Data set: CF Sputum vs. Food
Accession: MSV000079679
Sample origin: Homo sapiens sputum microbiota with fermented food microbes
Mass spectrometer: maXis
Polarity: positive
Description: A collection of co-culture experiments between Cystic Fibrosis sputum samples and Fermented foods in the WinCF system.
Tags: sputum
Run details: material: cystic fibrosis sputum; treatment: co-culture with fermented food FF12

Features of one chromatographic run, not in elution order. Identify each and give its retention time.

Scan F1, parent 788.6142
137.089 127
184.074 999
184.110 142 C6H19NO3P+
203.055 123
222.136 127
335.957 129
349.881 153
359.126 123 C16H24O7P+
395.215 127
605.544 549
ID: phosphatidylcholine; PC 36:1; C44H86NO8P; [M+H]+. RT = 6.0 min

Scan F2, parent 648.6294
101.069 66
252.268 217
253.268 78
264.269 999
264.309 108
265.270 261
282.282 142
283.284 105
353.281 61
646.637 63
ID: Level 3: Cer 18:1;O2/24:1 | C42H81NO3 | [M+H]+. Double-bond positions are not determined. RT = 11.1 min

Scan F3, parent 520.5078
114.056 113 C5H8NO2+
134.105 108
184.077 153
244.181 113
247.247 150
252.274 288
264.268 999
265.271 229
270.309 113
285.290 108
ID: Head-group and chain ions give ceramide: Cer 18:1;O2/16:0, C34H67NO3, [M+H-H2O]+. RT = 8.5 min

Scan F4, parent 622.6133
86.096 85
137.132 84
252.269 114 C17H34N+
264.270 999
265.273 161
282.278 237 C18H36NO+
283.287 117
340.363 126
604.602 154 C40H78NO2+ (H2O lost)
620.700 80
ID: Lipid: Cer 18:1;O2/22:0 (C40H79NO3, [M+H]+). Double-bond positions are not determined. RT = 11.8 min

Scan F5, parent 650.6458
110.079 133
221.142 132
264.270 999
265.276 279
282.278 332 C18H36NO+
481.384 156
635.544 153
647.641 133
648.445 130
648.569 133
ID: Fragments are those of a ceramide. Mass fits Cer 18:1;O2/24:0, C42H83NO3, as [M+H]+. Double-bond positions are not determined. RT = 9.5 min

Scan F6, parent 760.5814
86.094 74
179.191 79
184.073 999
184.110 72 C6H19NO3P+
185.073 237
352.305 77
358.139 70
466.299 82
552.258 91
623.533 75
ID: Level 3: PC 34:1 | C42H82NO8P | [M+H]+. RT = 6.6 min

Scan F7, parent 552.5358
252.268 133 C17H34N+
264.270 999
265.270 185
268.266 53
278.283 103 C19H36N+
282.279 215 C18H36NO+
283.285 54
311.289 50
534.529 49
550.626 461
ID: Cer 18:1;O2/17:0, C35H69NO3, [M+H]+; ceramide by its class-specific fragments. Double-bond positions are not determined. RT = 10.9 min

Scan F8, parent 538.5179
107.088 44
121.101 46 C9H13+
252.121 45
252.269 107 C17H34N+
264.269 999
265.270 223
282.278 128 C18H36NO+
283.284 43
434.657 45
482.530 45 C32H68NO+ (C2O2 lost)
ID: ceramide; Cer 18:1;O2/16:0; C34H67NO3; [M+H]+. RT = 8.0 min

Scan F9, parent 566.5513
236.238 50 C16H30N+
252.269 135 C17H34N+
264.269 999
265.271 210
282.279 290 C18H36NO+
283.282 38
284.297 37
292.301 35
548.540 53 C36H70NO2+ (H2O lost)
564.607 31
ID: Level 3: Cer 18:1;O2/18:0 | C36H71NO3 | [M+H]+. RT = 12.5 min
